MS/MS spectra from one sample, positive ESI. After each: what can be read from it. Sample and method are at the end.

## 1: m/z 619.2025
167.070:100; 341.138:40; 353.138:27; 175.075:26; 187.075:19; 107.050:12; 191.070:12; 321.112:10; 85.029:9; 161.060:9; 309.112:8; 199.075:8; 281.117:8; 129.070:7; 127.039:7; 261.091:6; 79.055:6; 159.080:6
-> Ion formula C30H35O14+; adduct and structure open. Likely class: 2-arylbenzofuran flavonoids. CE 27.5.
Peaks: 79.055 C6H7+; 85.029 C4H5O2+; 107.050 C7H7O+; 127.039 C6H7O3+; 129.070 C10H9+; 159.080 C11H11O+; 161.060 C10H9O2+; 167.070 C9H11O3+; 175.075 C11H11O2+; 187.075 C12H11O2+; 191.070 C11H11O3+; 199.075 C13H11O2+; 261.091 C18H13O2+; 281.117 C18H17O3+; 309.112 C19H17O4+; 321.112 C20H17O4+; 341.138 C20H21O5+; 353.138 C21H21O5+

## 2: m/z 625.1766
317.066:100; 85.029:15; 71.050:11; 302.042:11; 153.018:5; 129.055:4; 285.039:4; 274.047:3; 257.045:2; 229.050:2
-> Neutral formula C28H32O16 ([M+H]+); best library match isorhamnetin-3-O-rutinoside, SMILES COc1cc(-c2oc3cc(O)cc(O)c3c(=O)c2OC2OC(COC3OC(C)C(O)C(O)C3O)C(O)C(O)C2O)ccc1O. The spectrum does not separate it from COc1cc(-c2oc3cc(O)cc(O)c3c(=O)c2OCC2OC(OC3OC(C)C(O)C(O)C3O)C(O)C(O)C2O)ccc1O. CE 27.5.
Peaks: 71.050 C4H7O+; 85.029 C4H5O2+; 129.055 C6H9O3+; 153.018 C7H5O4+; 229.050 C13H9O4+; 257.045 C14H9O5+; 285.039 C15H9O6+; 302.042 C15H10O7+•; 317.066 C16H13O7+

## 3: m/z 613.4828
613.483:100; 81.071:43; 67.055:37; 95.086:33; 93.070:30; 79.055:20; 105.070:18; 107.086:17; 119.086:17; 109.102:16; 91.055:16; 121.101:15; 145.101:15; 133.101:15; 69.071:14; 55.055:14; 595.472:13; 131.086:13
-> Likely formula C39H64O5 ([M+H]+, ion C39H65O5+). Likely class: Glycerolipids. CE 27.5.
Peaks: 55.055 C4H7+; 67.055 C5H7+; 69.071 C5H9+; 79.055 C6H7+; 81.071 C6H9+; 91.055 C7H7+; 93.070 C7H9+; 95.086 C7H11+; 105.070 C8H9+; 107.086 C8H11+; 109.102 C8H13+; 119.086 C9H11+; 121.101 C9H13+; 131.086 C10H11+; 133.101 C10H13+; 145.101 C11H13+; 595.472 C39H63O4+ (loss of H2O); 613.483 precursor

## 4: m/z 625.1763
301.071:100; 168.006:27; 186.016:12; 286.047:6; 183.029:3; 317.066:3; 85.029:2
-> Ion formula C28H33O16+; adduct and structure open. CE 27.5.
Peaks: 168.006 C7H4O5+•; 186.016 C7H6O6+•; 301.071 C16H13O6+

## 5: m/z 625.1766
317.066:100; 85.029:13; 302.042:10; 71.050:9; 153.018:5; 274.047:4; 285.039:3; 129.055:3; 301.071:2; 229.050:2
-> Ion formula C28H33O16+; adduct and structure open. Likely class: Flavonoids. CE 27.5.
Peaks: 71.050 C4H7O+; 85.029 C4H5O2+; 153.018 C7H5O4+; 317.066 C16H13O7+

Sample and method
Organism listed for the study: Bassia scoparia
Mass spectrometer: Q Exactive
Dataset: Reference metabolome of Bassia scoparia, several tissues, redundant spectra removed
